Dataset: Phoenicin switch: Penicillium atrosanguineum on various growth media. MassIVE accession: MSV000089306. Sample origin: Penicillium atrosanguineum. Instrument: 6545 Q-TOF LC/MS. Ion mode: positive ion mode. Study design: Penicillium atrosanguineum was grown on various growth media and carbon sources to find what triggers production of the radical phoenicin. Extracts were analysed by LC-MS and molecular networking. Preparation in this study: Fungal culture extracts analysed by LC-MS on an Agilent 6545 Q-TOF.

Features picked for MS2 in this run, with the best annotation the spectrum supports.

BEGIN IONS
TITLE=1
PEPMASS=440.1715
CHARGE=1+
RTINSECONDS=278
185.108 17 C12H13N2+
213.103 100 C13H13N2O+
228.077 11 C12H10N3O2+
END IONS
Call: Ion formula C25H22N5O3+; adduct and structure open. Confidence 0.98.

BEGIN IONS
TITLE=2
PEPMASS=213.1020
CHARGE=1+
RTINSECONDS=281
143.074 4
144.081 29 C10H10N+ (loss of C3H3NO)
167.072 5
168.081 28 C12H10N+ (loss of CH3NO)
169.075 6 C11H9N2+ (loss of C2H4O)
170.083 9
185.108 100 C12H13N2+ (loss of CO)
END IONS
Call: Ion formula C13H13N2O+; adduct and structure open. Confidence 0.99.

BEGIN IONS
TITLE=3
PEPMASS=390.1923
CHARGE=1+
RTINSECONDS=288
69.045 11 C3H5N2+
85.039 12 C3H5N2O+
108.056 19 C5H6N3+
109.064 12 C7H9O+
130.065 17 C9H8N+
163.062 10 C7H7N4O+
165.077 20 C7H9N4O+
192.064 25 C8H8N4O2+•
193.072 100 C8H9N4O2+ (loss of C14H15N)
198.128 18 C14H16N+ (loss of C8H8N4O2)
END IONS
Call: Level 2: Roquefortine C | C22H23N5O2 | [M+H]+ | C=CC(C)(C)C12CC3C(=O)NC(=Cc4c[nH]cn4)C(=O)N3C1Nc1ccccc12 Alternative with the same formula: C=CC(C)(C)C12Cc3c(O)nc(Cc4c[nH]cn4)c(=O)n3C1Nc1ccccc12.

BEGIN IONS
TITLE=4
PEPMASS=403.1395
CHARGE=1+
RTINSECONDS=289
147.055 24 C8H7N2O+
156.078 12
167.059 21 C8H9NO3+•
169.075 100 C11H9N2+
171.093 7
183.092 57 C12H11N2+
184.099 11 C12H12N2+•
185.108 15
211.084 12 C10H13NO4+•
229.096 38 C13H13N2O2+ (loss of C9H6N2O2)
END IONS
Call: Ion C22H19N4O4+, likely [M+H]+ of C22H18N4O4; structure open. Confidence 0.92.
Ranked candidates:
  0.24 Tryptoquivaline F, CC1NC2N(C1=O)c1ccccc1C21CC(n2cnc3ccccc3c2=O)C(=O)O1 as [M+H]+
  0.15 chaetominine, CC1C(=O)N2c3ccccc3C3(O)CC(n4cnc5ccccc5c4=O)C(=O)N1C23 as [M+H]+
  0.03 Fumigatoside F, CC1NC2N(C1=O)c1ccccc1C2(O)CC(C(=O)O)n1cnc2ccccc2c1=O as [M+H-H2O]+
  0.58 something else

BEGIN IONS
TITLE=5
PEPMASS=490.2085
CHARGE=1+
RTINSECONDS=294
185.107 9 C12H13N2+
213.103 100 C13H13N2O+
228.077 18 C12H10N3O2+
260.103 7 C13H14N3O3+
454.186 8 C26H24N5O3+ (loss of 2 H2O)
472.198 23 C26H26N5O4+ (loss of H2O)
END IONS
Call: Ion C26H28N5O5+, likely [M+H]+ of C26H27N5O5; structure open. Confidence 0.96.
